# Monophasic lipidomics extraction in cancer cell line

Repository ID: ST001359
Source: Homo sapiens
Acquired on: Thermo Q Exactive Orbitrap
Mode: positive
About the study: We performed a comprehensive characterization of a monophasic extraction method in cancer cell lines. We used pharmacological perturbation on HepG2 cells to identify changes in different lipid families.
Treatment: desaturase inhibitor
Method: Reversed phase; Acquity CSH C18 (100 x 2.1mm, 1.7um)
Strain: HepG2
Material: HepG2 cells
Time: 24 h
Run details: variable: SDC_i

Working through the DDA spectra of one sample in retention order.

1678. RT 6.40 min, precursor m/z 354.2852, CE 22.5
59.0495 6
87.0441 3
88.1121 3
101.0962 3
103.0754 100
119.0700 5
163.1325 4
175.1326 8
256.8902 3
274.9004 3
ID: Likely formula C17H36O6 ([M+NH4]+, ion C17H40NO6+).
Possible structures for C17H36O6 [M+NH4]+ (probability): CCCCOCCOCCOCOCCOCCOCCCC, p=0.28 | something else, p=0.72
Peaks: m/z 59.0495 C3H7O+ | m/z 103.0754 C5H11O2+ | m/z 119.0700 C5H11O3+ | m/z 175.1326 C9H19O3+ loss of C8H21NO3

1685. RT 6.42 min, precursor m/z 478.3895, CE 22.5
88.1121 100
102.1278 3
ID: The ion is C29H52NO4+.
Peaks: m/z 88.1121 C5H14N+

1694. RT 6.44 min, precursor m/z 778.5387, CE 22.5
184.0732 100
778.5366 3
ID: Fragments are those of a phosphatidylcholine. Mass fits PC 36:6, C44H76NO8P, as [M+H]+.
Peaks: m/z 184.0732 C5H15NO4P+ | m/z 778.5366 precursor

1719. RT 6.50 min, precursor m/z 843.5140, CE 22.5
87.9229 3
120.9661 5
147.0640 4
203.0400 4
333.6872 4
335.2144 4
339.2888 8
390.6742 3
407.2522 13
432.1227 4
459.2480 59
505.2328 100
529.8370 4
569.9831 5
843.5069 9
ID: Likely formula C46H77O10P ([M+Na]+, ion C46H77NaO10P+).

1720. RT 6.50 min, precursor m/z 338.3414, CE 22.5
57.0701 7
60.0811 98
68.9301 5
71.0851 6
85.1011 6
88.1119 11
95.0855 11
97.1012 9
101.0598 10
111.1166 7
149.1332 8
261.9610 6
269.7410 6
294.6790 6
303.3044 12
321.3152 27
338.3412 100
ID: The ion is C22H44NO+. Possibly formed in the source.
Peaks: m/z 57.0701 C4H9+ | m/z 60.0811 C3H10N+ | m/z 71.0851 C5H11+ | m/z 85.1011 C6H13+ | m/z 88.1119 C5H14N+ | m/z 95.0855 C7H11+ | m/z 97.1012 C7H13+ | m/z 111.1166 C8H15+ | m/z 149.1332 C11H17+ loss of C11H27NO | m/z 303.3044 C22H39+ loss of H2O + NH3 | m/z 321.3152 C22H41O+ loss of NH3 | m/z 338.3412 precursor

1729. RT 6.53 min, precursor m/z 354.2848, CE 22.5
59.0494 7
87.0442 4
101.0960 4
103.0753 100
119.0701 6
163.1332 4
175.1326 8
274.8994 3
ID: Likely formula C17H36O6 ([M+NH4]+, ion C17H40NO6+).
Possible structures for C17H36O6 [M+NH4]+ (probability): CCCCOCCOCCOCOCCOCCOCCCC, p=0.28 | something else, p=0.72
Peaks: m/z 59.0494 C3H7O+ | m/z 103.0753 C5H11O2+ | m/z 119.0701 C5H11O3+ | m/z 175.1326 C9H19O3+ loss of C8H21NO3

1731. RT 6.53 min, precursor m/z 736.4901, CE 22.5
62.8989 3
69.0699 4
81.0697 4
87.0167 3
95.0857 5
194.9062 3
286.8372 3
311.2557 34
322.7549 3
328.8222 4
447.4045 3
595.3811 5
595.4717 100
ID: Lipid: PE 36:6 (C41H70NO8P, [M+H]+). Only the total of carbons and double bonds is known.
Peaks: m/z 81.0697 C6H9+ | m/z 95.0857 C7H11+ | m/z 595.4717 C39H63O4+ loss of C2H8NO4P

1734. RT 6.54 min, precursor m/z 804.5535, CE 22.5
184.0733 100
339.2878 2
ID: Fragments are those of a phosphatidylcholine. Mass fits PC 38:7, C46H78NO8P, as [M+H]+. Sum composition; the individual chains are not resolved.
Peaks: m/z 184.0733 C5H15NO4P+

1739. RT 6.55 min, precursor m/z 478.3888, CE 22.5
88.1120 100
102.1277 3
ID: The ion is C29H52NO4+.
Peaks: m/z 88.1120 C5H14N+

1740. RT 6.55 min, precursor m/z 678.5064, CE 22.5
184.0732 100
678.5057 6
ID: Likely formula C36H72NO8P ([M+H]+, ion C36H73NO8P+). Class: Glycerophospholipids.
Peaks: m/z 184.0732 C5H15NO4P+ | m/z 678.5057 precursor

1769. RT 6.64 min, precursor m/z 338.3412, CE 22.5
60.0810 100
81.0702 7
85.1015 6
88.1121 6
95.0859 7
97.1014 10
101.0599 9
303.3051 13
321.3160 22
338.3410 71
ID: The ion is C22H44NO+. Possibly formed in the source.
Peaks: m/z 60.0810 C3H10N+ | m/z 81.0702 C6H9+ | m/z 85.1015 C6H13+ | m/z 88.1121 C5H14N+ | m/z 95.0859 C7H11+ | m/z 97.1014 C7H13+ | m/z 303.3051 C22H39+ loss of H2O + NH3 | m/z 321.3160 C22H41O+ loss of NH3 | m/z 338.3410 precursor

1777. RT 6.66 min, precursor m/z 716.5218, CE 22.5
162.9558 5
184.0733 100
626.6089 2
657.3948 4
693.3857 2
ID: The ion is C39H75NO8P+.
Peaks: m/z 184.0733 C5H15NO4P+

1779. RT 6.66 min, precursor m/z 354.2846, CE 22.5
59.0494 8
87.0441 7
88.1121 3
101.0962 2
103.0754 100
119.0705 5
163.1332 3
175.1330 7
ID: Likely formula C17H36O6 ([M+NH4]+, ion C17H40NO6+). Class: Organooxygen compounds.
Possible structures for C17H36O6 [M+NH4]+ (probability): CCCCOCCOCCOCOCCOCCOCCCC, p=0.28 | something else, p=0.72
Peaks: m/z 59.0494 C3H7O+ | m/z 87.0441 C4H7O2+ | m/z 103.0754 C5H11O2+ | m/z 119.0705 C5H11O3+ | m/z 175.1330 C9H19O3+ loss of C8H21NO3

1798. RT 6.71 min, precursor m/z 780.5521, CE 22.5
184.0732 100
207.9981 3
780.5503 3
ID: Fragments are those of a phosphatidylcholine. Mass fits PC 36:5, C44H78NO8P, as [M+H]+. Only the total of carbons and double bonds is known.
Peaks: m/z 184.0732 C5H15NO4P+ | m/z 780.5503 precursor

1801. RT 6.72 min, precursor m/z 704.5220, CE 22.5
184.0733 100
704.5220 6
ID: Likely formula C38H74NO8P ([M+H]+, ion C38H75NO8P+).
Peaks: m/z 184.0733 C5H15NO4P+ | m/z 704.5220 precursor

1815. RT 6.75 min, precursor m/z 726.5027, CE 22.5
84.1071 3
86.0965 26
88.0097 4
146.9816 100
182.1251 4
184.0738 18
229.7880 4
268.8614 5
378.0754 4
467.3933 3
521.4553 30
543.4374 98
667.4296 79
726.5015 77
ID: Lipid PC 30:1 (C38H74NO8P, [M+Na]+); chains and positions are not fixed.
Peaks: m/z 86.0965 C5H12N+ | m/z 146.9816 C2H5NaO4P+ | m/z 543.4374 C33H60NaO4+ loss of C5H14NO4P | m/z 667.4296 C35H65NaO8P+ loss of C3H9N | m/z 726.5015 precursor

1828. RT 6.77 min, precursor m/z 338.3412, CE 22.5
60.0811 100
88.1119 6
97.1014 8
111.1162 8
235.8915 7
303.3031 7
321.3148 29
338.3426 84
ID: Likely formula C22H43NO ([M+H]+, ion C22H44NO+).
Peaks: m/z 60.0811 C3H10N+ | m/z 88.1119 C5H14N+ | m/z 97.1014 C7H13+ | m/z 111.1162 C8H15+ | m/z 303.3031 C22H39+ loss of H2O + NH3 | m/z 321.3148 C22H41O+ loss of NH3 | m/z 338.3426 precursor

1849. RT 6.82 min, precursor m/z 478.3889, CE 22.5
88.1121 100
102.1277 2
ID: The ion is C29H52NO4+.
Peaks: m/z 88.1121 C5H14N+

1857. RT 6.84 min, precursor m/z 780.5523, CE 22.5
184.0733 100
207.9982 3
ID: Likely formula C44H78NO8P ([M+H]+, ion C44H79NO8P+). Class: Glycerophospholipids.
Peaks: m/z 184.0733 C5H15NO4P+

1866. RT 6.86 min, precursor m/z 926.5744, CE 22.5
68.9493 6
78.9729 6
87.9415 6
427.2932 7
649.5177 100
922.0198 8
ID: Lipid: PI 40:7 (C49H81O13P, [M+NH4]+). Sum composition; the individual chains are not resolved.

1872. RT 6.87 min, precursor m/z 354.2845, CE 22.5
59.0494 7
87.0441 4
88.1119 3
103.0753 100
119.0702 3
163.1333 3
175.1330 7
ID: Likely formula C17H36O6 ([M+NH4]+, ion C17H40NO6+).
Possible structures for C17H36O6 [M+NH4]+ (probability): CCCCOCCOCCOCOCCOCCOCCCC, p=0.28 | something else, p=0.72
Peaks: m/z 59.0494 C3H7O+ | m/z 103.0753 C5H11O2+ | m/z 175.1330 C9H19O3+ loss of C8H21NO3

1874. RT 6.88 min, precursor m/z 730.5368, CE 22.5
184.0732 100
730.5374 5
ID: The ion is C40H77NO8P+.
Peaks: m/z 184.0732 C5H15NO4P+ | m/z 730.5374 precursor

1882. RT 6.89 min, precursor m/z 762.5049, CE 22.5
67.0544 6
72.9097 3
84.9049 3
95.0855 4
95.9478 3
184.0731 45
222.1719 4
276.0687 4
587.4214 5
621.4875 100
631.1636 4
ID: The ion is C43H73NO8P+.
Peaks: m/z 67.0544 C5H7+ | m/z 95.0855 C7H11+ | m/z 184.0731 C5H15NO4P+ | m/z 587.4214 C36H60O4P+ loss of C7H13NO4 | m/z 621.4875 C41H65O4+ loss of C2H8NO4P

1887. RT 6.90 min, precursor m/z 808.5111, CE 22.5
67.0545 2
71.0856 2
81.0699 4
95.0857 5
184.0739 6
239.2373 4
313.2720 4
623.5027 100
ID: Fragments are those of a phosphatidylserine. Mass fits PS 38:6, C44H74NO10P, as [M+H]+. Only the total of carbons and double bonds is known.
Peaks: m/z 95.0857 C7H11+ | m/z 239.2373 C16H31O+ | m/z 313.2720 C19H37O3+

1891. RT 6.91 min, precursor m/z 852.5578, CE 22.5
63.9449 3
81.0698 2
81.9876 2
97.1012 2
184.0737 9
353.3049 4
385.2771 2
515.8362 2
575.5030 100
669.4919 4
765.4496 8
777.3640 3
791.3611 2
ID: Likely formula C43H79O13P ([M+NH4]+, ion C43H83NO13P+). Class: Glycerophospholipids.
Peaks: m/z 184.0737 C5H15NO4P+ | m/z 353.3049 C22H41O3+ | m/z 575.5030 C37H67O4+
